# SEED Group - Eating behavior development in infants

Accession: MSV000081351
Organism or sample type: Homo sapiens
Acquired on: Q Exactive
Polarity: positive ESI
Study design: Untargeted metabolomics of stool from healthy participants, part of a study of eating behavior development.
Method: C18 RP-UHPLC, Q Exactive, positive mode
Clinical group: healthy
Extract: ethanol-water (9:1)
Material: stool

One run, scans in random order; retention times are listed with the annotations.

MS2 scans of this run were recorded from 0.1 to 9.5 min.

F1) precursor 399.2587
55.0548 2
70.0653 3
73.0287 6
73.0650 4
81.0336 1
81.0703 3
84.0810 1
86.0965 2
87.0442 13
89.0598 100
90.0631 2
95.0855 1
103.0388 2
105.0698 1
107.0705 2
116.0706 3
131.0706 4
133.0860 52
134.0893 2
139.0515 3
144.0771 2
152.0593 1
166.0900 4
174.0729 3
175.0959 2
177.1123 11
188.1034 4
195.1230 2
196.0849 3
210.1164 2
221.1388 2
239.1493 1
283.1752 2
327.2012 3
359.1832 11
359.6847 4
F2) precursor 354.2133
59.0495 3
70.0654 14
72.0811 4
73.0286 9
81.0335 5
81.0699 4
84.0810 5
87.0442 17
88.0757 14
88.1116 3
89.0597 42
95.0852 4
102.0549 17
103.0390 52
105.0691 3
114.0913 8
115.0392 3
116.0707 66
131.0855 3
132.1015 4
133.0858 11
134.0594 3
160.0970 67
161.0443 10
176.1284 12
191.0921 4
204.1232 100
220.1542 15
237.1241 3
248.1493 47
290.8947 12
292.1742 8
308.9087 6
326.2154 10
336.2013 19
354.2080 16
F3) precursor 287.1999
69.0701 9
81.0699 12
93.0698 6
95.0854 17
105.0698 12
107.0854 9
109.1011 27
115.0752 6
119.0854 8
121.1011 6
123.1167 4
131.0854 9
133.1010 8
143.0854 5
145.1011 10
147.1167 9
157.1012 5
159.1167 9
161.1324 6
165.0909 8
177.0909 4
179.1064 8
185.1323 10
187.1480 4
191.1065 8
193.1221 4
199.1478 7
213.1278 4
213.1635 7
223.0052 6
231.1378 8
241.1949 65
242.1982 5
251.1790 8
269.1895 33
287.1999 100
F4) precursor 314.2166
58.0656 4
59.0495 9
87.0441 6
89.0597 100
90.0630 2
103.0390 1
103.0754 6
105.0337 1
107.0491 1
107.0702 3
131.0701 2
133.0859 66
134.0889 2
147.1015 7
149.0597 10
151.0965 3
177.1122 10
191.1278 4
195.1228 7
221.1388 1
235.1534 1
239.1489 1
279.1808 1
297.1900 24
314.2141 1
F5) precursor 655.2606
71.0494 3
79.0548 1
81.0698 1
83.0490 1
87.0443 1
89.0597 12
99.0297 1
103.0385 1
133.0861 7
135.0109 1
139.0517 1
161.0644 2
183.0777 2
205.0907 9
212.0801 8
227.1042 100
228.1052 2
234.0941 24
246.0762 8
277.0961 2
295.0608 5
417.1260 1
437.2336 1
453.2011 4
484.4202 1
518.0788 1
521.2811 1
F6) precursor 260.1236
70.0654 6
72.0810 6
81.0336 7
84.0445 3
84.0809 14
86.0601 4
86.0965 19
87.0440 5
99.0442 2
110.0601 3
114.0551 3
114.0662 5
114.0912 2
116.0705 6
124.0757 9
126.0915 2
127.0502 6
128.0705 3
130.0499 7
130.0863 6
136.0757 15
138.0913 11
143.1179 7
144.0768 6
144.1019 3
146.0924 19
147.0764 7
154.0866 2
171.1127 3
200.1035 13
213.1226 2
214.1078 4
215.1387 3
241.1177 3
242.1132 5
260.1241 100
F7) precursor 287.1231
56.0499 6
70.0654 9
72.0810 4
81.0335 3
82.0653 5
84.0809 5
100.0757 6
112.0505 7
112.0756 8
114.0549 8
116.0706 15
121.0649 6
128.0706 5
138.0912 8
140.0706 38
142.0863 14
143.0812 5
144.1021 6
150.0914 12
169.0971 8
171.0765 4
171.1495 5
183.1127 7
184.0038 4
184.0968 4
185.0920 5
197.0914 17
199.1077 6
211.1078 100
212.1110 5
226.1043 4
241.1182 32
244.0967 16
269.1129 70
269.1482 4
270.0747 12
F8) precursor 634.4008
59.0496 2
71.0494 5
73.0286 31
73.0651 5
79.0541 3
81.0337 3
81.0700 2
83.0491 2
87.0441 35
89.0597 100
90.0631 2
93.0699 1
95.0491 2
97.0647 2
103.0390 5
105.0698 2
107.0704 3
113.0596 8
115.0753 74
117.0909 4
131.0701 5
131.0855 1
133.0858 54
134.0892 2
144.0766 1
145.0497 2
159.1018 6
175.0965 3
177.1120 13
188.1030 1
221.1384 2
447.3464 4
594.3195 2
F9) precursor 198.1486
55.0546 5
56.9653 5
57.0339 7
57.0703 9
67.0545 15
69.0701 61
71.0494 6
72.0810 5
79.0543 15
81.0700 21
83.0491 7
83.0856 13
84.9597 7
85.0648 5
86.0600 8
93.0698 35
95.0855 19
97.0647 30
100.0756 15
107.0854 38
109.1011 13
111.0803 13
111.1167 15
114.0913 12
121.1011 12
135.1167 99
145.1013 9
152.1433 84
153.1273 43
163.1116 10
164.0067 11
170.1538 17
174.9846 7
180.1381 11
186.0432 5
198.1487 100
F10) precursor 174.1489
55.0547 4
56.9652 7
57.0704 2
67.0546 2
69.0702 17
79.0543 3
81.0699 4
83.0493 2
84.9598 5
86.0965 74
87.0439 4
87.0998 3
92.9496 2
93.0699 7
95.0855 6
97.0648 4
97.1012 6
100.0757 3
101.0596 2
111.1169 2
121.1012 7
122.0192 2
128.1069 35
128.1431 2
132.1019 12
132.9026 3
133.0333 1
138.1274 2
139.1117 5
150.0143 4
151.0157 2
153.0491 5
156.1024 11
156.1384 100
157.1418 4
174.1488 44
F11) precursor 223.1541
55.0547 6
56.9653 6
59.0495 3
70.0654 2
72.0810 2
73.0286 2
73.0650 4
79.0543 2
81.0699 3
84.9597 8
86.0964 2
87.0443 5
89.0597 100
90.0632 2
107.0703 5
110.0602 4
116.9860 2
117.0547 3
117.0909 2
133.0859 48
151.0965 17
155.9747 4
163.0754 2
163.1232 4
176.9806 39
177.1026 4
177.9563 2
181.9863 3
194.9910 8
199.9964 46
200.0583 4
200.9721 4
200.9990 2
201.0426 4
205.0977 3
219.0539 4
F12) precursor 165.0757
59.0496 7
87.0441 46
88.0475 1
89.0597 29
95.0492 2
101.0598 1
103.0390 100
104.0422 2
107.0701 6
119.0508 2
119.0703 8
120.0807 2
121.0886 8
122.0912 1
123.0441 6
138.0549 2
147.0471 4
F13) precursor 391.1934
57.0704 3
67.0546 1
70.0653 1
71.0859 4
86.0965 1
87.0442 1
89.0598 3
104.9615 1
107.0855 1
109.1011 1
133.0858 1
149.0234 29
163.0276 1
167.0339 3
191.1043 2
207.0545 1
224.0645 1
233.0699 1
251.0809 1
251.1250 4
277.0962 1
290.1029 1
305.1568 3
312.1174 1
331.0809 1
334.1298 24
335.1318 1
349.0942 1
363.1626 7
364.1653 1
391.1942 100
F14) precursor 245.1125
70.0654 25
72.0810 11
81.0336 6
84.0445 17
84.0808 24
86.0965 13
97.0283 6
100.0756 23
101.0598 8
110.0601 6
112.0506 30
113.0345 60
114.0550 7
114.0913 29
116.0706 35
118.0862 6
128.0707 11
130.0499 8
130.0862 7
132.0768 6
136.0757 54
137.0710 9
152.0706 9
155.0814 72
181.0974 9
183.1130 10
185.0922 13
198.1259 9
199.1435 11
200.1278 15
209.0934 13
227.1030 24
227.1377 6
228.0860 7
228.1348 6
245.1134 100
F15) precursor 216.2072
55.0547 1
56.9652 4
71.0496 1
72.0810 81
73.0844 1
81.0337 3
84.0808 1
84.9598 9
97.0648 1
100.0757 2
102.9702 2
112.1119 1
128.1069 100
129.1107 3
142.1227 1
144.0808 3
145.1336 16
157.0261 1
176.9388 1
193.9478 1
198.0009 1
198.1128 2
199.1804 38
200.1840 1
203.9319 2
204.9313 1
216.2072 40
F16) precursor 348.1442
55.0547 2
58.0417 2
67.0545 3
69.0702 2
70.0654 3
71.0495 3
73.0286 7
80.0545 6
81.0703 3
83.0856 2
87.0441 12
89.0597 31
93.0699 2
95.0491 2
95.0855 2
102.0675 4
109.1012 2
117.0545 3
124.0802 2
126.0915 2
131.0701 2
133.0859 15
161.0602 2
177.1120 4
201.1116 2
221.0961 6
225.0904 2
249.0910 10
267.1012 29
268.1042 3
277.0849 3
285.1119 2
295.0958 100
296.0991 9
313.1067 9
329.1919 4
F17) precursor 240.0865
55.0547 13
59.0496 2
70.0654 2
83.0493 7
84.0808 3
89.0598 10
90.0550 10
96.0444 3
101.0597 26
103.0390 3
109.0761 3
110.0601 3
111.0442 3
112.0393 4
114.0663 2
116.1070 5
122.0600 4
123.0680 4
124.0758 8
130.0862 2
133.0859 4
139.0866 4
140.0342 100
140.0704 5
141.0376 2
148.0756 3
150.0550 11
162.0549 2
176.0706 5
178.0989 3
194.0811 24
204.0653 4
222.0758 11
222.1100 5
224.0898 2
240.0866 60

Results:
F1 (399.2587): Likely formula C18H38O9 ([M+H]+, ion C18H39O9+). Likely class: Organooxygen compounds. Confidence 0.94. RT = 3.0 min.
Peaks: 177.1123 C8H17O4+; 89.0598 C4H9O2+; 87.0442 C4H7O2+; 73.0287 C3H5O2+
F2 (354.2133): Likely formula C15H31NO8 ([M+H]+, ion C15H32NO8+). Confidence 0.93. RT = 2.1 min.
Peaks: 354.2080 C15H32NO8+ precursor; 336.2013 C15H30NO7+; 292.1742 C13H26NO6+; 248.1493 C11H22NO5+; 220.1542 C10H22NO4+; 204.1232 C9H18NO4+; 176.1284 C8H18NO3+; 161.0443 C6H9O5+; 160.0970 C7H14NO3+; 116.0707 C5H10NO2+; 114.0913 C6H12NO+; 103.0390 C4H7O3+; 102.0549 C4H8NO2+; 89.0597 C4H9O2+; 88.0757 C4H10NO+; 87.0442 C4H7O2+; 84.0810 C5H10N+; 81.0699 C6H9+; 81.0335 C5H5O+; 73.0286 C3H5O2+; 72.0811 C4H10N+; 70.0654 C4H8N+
F3 (287.1999): The ion is C19H27O2+. Confidence 1.00. RT = 3.6 min.
Peaks: 287.1999 C19H27O2+ precursor; 269.1895 C19H25O+; 251.1790 C19H23+; 241.1949 C18H25+; 231.1378 C15H19O2+; 213.1635 C16H21+; 213.1278 C15H17O+; 199.1478 C15H19+; 193.1221 C12H17O2+; 191.1065 C12H15O2+; 187.1480 C14H19+; 185.1323 C14H17+; 179.1064 C11H15O2+; 177.0909 C11H13O2+; 165.0909 C10H13O2+; 161.1324 C12H17+; 159.1167 C12H15+; 157.1012 C12H13+; 147.1167 C11H15+; 145.1011 C11H13+; 143.0854 C11H11+; 131.0854 C10H11+; 123.1167 C9H15+; 121.1011 C9H13+; 119.0854 C9H11+; 115.0752 C6H11O2+; 109.1011 C8H13+; 107.0854 C8H11+; 105.0698 C8H9+; 95.0854 C7H11+; 93.0698 C7H9+; 81.0699 C6H9+; 69.0701 C5H9+
F4 (314.2166): Likely formula C13H28O7 ([M+NH4]+, ion C13H32NO7+). Likely class: Organooxygen compounds. Confidence 1.00. RT = 2.3 min.
Ranked candidates for C13H28O7 [M+NH4]+: hexaethylene glycol monomethyl ether, COCCOCCOCCOCCOCCOCCO 0.30; OCCCOCCOCCOCCOCCOCCO 0.25; CC(O)COCCOCCOCCOCCOCCO 0.07; not listed 0.38
Peaks: 314.2141 C13H32NO7+ precursor; 297.1900 C13H29O7+; 195.1228 C8H19O5+; 149.0597 C9H9O2+; 147.1015 C7H15O3+; 103.0754 C5H11O2+; 89.0597 C4H9O2+; 87.0441 C4H7O2+; 59.0495 C3H7O+
F5 (655.2606): C35H38F3N2O7+ fits the precursor and fragments; [M+H]+ of C35H37F3N2O7. Structure not assigned. RT = 2.6 min
F6 (260.1236): Tentative composition C10H18N3O5+. RT = 0.4 min.
Ranked candidates: Thymidine, Cc1cn(C2CC(O)C(CO)O2)c(=O)[nH]c1=O as [M+NH4]+ 0.25; Cc1cn(C2OCC(O)C2CO)c(=O)nc1O as [M+NH4]+ 0.07; 5-Methyl-3-deoxyuridine, Cc1cn(C2OC(CO)CC2O)c(=O)[nH]c1=O as [M+NH4]+ 0.05; CC(=O)NC(C)C(=O)NC(CCC(N)=O)C(=O)O as [M+H]+ 0.04; not listed 0.59
Peaks: 260.1241 C10H18N3O5+ precursor; 242.1132 C10H16N3O4+; 200.1035 C8H14N3O3+; 171.1127 C8H15N2O2+; 154.0866 C8H12NO2+; 147.0764 C5H11N2O3+; 146.0924 C5H12N3O2+; 144.1019 C7H14NO2+; 144.0768 C5H10N3O2+; 143.1179 C7H15N2O+; 138.0913 C8H12NO+; 136.0757 C8H10NO+; 130.0863 C6H12NO2+; 130.0499 C5H8NO3+; 128.0705 C6H10NO2+; 127.0502 C5H7N2O2+; 126.0915 C7H12NO+; 124.0757 C7H10NO+; 116.0705 C5H10NO2+; 114.0912 C6H12NO+; 114.0662 C4H8N3O+; 114.0551 C5H8NO2+; 110.0601 C6H8NO+; 99.0442 C5H7O2+; 87.0440 C4H7O2+; 86.0965 C5H12N+; 86.0601 C4H8NO+; 84.0809 C5H10N+; 84.0445 C4H6NO+; 81.0336 C5H5O+; 72.0810 C4H10N+; 70.0654 C4H8N+
F7 (287.1231): Likely formula C12H18N2O6 ([M+H]+, ion C12H19N2O6+). Confidence 0.79. RT = 0.4 min.
Peaks: 269.1129 C12H17N2O5+; 241.1182 C11H17N2O4+; 211.1078 C10H15N2O3+; 199.1077 C9H15N2O3+; 197.0914 C9H13N2O3+; 185.0920 C8H13N2O3+; 184.0968 C9H14NO3+; 183.1127 C9H15N2O2+; 171.1495 C9H19N2O+; 171.0765 C7H11N2O3+; 169.0971 C8H13N2O2+; 150.0914 C9H12NO+; 144.1021 C7H14NO2+; 143.0812 C6H11N2O2+; 142.0863 C7H12NO2+; 140.0706 C7H10NO2+; 138.0912 C8H12NO+; 128.0706 C6H10NO2+; 121.0649 C8H9O+; 116.0706 C5H10NO2+; 114.0549 C5H8NO2+; 112.0756 C6H10NO+; 100.0757 C5H10NO+; 84.0809 C5H10N+; 82.0653 C5H8N+; 72.0810 C4H10N+; 70.0654 C4H8N+; 56.0499 C3H6N+
F8 (634.4008): Likely formula C28H56O14 ([M+NH4]+, ion C28H60NO14+). Confidence 0.97. RT = 3.5 min.
Ranked candidates for C28H56O14 [M+NH4]+: C=COCCOCCOCCOCCOCCOCCOCCOCCOCCOCCOCCOCCOCCO (in silico) 0.09; OCCOCCOCCOCCOCCOCCOCC=CCOCCOCCOCCOCCOCCOCCO (in silico) 0.04; CCCC(=O)OCCOCCOCCOCCOCCOCCOCCOCCOCCOCCOCCOCCO 0.04; not listed 0.83
Peaks: 177.1120 C8H17O4+; 159.1018 C8H15O3+; 131.0701 C6H11O3+; 115.0753 C6H11O2+; 113.0596 C6H9O2+; 103.0390 C4H7O3+; 89.0597 C4H9O2+; 87.0441 C4H7O2+; 73.0651 C4H9O+; 73.0286 C3H5O2+; 71.0494 C4H7O+
F9 (198.1486): The ion is C11H20NO2+. RT = 3.5 min.
Peaks: 198.1487 C11H20NO2+ precursor; 180.1381 C11H18NO+; 170.1538 C10H20NO+; 163.1116 C11H15O+; 153.1273 C10H17O+; 152.1433 C10H18N+; 145.1013 C11H13+; 135.1167 C10H15+; 121.1011 C9H13+; 114.0913 C6H12NO+; 111.1167 C8H15+; 111.0803 C7H11O+; 109.1011 C8H13+; 107.0854 C8H11+; 100.0756 C5H10NO+; 97.0647 C6H9O+; 95.0855 C7H11+; 93.0698 C7H9+; 86.0600 C4H8NO+; 85.0648 C5H9O+; 83.0856 C6H11+; 83.0491 C5H7O+; 81.0700 C6H9+; 79.0543 C6H7+; 72.0810 C4H10N+; 71.0494 C4H7O+; 69.0701 C5H9+; 67.0545 C5H7+; 57.0703 C4H9+; 57.0339 C3H5O+; 55.0546 C4H7+
F10 (174.1489): Likely formula C9H19NO2 ([M+H]+, ion C9H20NO2+). Confidence 0.82. RT = 2.1 min.
Peaks: 174.1488 C9H20NO2+ precursor; 156.1384 C9H18NO+; 139.1117 C9H15O+; 132.1019 C6H14NO2+; 128.1069 C7H14NO+; 121.1012 C9H13+; 97.1012 C7H13+; 95.0855 C7H11+; 93.0699 C7H9+; 87.0439 C4H7O2+; 86.0965 C5H12N+; 81.0699 C6H9+; 69.0702 C5H9+
F11 (223.1541): Likely formula C10H22O5 ([M+H]+, ion C10H23O5+). Likely class: Organooxygen compounds. RT = 2.1 min.
Peaks: 151.0965 C6H15O4+; 107.0703 C4H11O3+; 89.0597 C4H9O2+; 87.0443 C4H7O2+; 73.0650 C4H9O+; 55.0547 C4H7+
F12 (165.0757): The ion is C6H13O5+. RT = 0.4 min.
Peaks: 119.0703 C5H11O3+; 107.0701 C4H11O3+; 103.0390 C4H7O3+; 89.0597 C4H9O2+; 87.0441 C4H7O2+; 59.0496 C3H7O+
F13 (391.1934): Likely formula C16H32O9 ([M+Na]+, ion C16H32NaO9+). Likely class: Carboxylic acids and derivatives. This ion alone may not settle the call. RT = 3.0 min.
Peaks: 391.1942 C16H32NaO9+ precursor; 363.1626 C14H28NaO9+; 305.1568 C12H26NaO7+; 167.0339 C8H7O4+; 149.0234 C8H5O3+; 107.0855 C8H11+; 89.0598 C4H9O2+; 71.0859 C5H11+; 57.0704 C4H9+
F14 (245.1125): Likely formula C10H16N2O5 ([M+H]+, ion C10H17N2O5+). Likely class: Carboxylic acids and derivatives. RT = 0.4 min.
Peaks: 245.1134 C10H17N2O5+ precursor; 228.0860 C10H14NO5+; 227.1030 C10H15N2O4+; 185.0922 C8H13N2O3+; 183.1130 C9H15N2O2+; 181.0974 C9H13N2O2+; 155.0814 C7H11N2O2+; 152.0706 C8H10NO2+; 137.0710 C7H9N2O+; 136.0757 C8H10NO+; 130.0862 C6H12NO2+; 130.0499 C5H8NO3+; 128.0707 C6H10NO2+; 118.0862 C5H12NO2+; 116.0706 C5H10NO2+; 114.0913 C6H12NO+; 113.0345 C4H5N2O2+; 110.0601 C6H8NO+; 101.0598 C5H9O2+; 100.0756 C5H10NO+; 97.0283 C5H5O2+; 86.0965 C5H12N+; 84.0808 C5H10N+; 84.0445 C4H6NO+; 81.0336 C5H5O+; 72.0810 C4H10N+; 70.0654 C4H8N+
F15 (216.2072): Likely formula C11H25N3O ([M+H]+, ion C11H26N3O+). Likely class: Carboximidic acids and derivatives. Confidence 0.99. RT = 1.9 min.
Ranked candidates for C11H25N3O [M+H]+: CCCC(=O)NCCCNCCCCN (in silico) 0.11; N-[3-(4-aminobutylamino)propyl]-2-methylpropanamide, CC(C)C(=O)NCCCNCCCCN (in silico) 0.04; not listed 0.85
Peaks: 216.2072 C11H26N3O+ precursor; 199.1804 C11H23N2O+; 145.1336 C7H17N2O+; 128.1069 C7H14NO+; 72.0810 C4H10N+
F16 (348.1442): Likely formula C18H18O6 ([M+NH4]+, ion C18H22NO6+). Confidence 0.92. RT = 3.4 min.
Peaks: 313.1067 C18H17O5+; 295.0958 C18H15O4+; 267.1012 C17H15O3+; 249.0910 C17H13O2+; 221.0961 C16H13O+; 177.1120 C8H17O4+; 89.0597 C4H9O2+; 87.0441 C4H7O2+; 73.0286 C3H5O2+
F17 (240.0865): Likely formula C11H13NO5 ([M+H]+, ion C11H14NO5+). Likely class: Pyridines and derivatives. Confidence 0.94. RT = 0.4 min.
Peaks: 240.0866 C11H14NO5+ precursor; 222.0758 C11H12NO4+; 194.0811 C10H12NO3+; 176.0706 C10H10NO2+; 150.0550 C8H8NO2+; 140.0704 C7H10NO2+; 140.0342 C6H6NO3+; 124.0758 C7H10NO+; 112.0393 C5H6NO2+; 101.0597 C5H9O2+; 90.0550 C3H8NO2+; 89.0598 C4H9O2+; 83.0493 C5H7O+; 55.0547 C4H7+
